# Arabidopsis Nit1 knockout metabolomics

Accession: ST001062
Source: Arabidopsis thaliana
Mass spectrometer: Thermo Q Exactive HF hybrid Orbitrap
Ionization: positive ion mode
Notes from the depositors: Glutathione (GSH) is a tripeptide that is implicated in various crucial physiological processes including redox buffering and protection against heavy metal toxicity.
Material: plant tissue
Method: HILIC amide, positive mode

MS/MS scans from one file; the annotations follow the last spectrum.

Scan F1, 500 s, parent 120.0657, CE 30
56.0499,38 [C3H6N+]  74.0602,100 [C3H8NO+]  102.0553,20 [C4H8NO2+]  120.0652,7 [C4H10NO3+ precursor]
Scan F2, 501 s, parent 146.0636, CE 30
55.0547,80 [C4H7+]  61.0110,59 [C2H5S+]  65.0059,28 [CH5OS+]  75.0265,16 [C3H7S+]  81.0337,13 [C5H5O+]  82.0653,70 [C5H8N+]  87.0266,47 [C4H7S+]  98.0602,47 [C5H8NO+]  101.0424,65 [C5H9S+]  146.0636,100 [C6H12NOS+ precursor]
Scan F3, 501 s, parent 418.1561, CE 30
69.0337,6 [C4H5O+]  76.0394,100 [C2H6NO2+]  85.0285,43 [C4H5O2+]  97.0286,20 [C5H5O2+]  127.0391,48 [C6H7O3+]  145.0497,49 [C6H9O4+]  163.0603,13 [C6H11O5+]
Scan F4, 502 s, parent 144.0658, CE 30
70.0653,5 [C4H8N+]  98.0602,100 [C5H8NO+]  144.0658,38 [C6H10NO3+ precursor]
Scan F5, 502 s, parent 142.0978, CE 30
81.0449,55 [C4H5N2+]  83.0606,8 [C4H7N2+]  95.0605,19 [C5H7N2+]  124.0871,100 [C6H10N3+]  125.0710,20 [C6H9N2O+]  142.0977,41 [C6H12N3O+ precursor]
Scan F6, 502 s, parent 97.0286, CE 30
69.0337,23 [C4H5O+]  71.0129,13 [C3H3O2+]  97.0286,100 [C5H5O2+ precursor]
Scan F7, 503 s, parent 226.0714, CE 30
162.0551,27 [C9H8NO2+]  163.0391,11 [C9H7O3+]  167.0341,12 [C8H7O4+]  180.0657,100 [C9H10NO3+]  191.0340,4 [C10H7O4+]  208.0607,5 [C10H10NO4+]  209.0447,84 [C10H9O5+]  226.0708,13 [C10H12NO5+ precursor]
Scan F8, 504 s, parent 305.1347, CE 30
125.0711,8 [C6H9N2O+]  143.0816,100 [C6H11N2O2+]  305.1347,13 [C12H21N2O7+ precursor]

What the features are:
F1 (120.0657): Ion C4H10NO3+, likely [M+H]+ of C4H9NO3; structure open. Likely class: Carboxylic acids and derivatives.
Structure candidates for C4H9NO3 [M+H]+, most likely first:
- threonine, CC(O)C(N)C(=O)O: 0.14
- something else: 0.86
F2 (146.0636): The ion is C6H12NOS+. Likely class: Sulfoxides.
F3 (418.1561): The ion is C14H28NO13+. This ion alone may not settle the call.
F4 (144.0658): The ion is C6H10NO3+.
F5 (142.0978): Neutral formula C6H11N3O ([M+H]+); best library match Histidinol, SMILES NC(CO)Cc1cnc[nH]1. (Organonitrogen compounds)
F6 (97.0286): The ion is C5H5O2+.
F7 (226.0714): The ion is C10H12NO5+. Likely class: Carboxylic acids and derivatives.
F8 (305.1347): Ion C12H21N2O7+, likely [M+H]+ of C12H20N2O7; structure open.
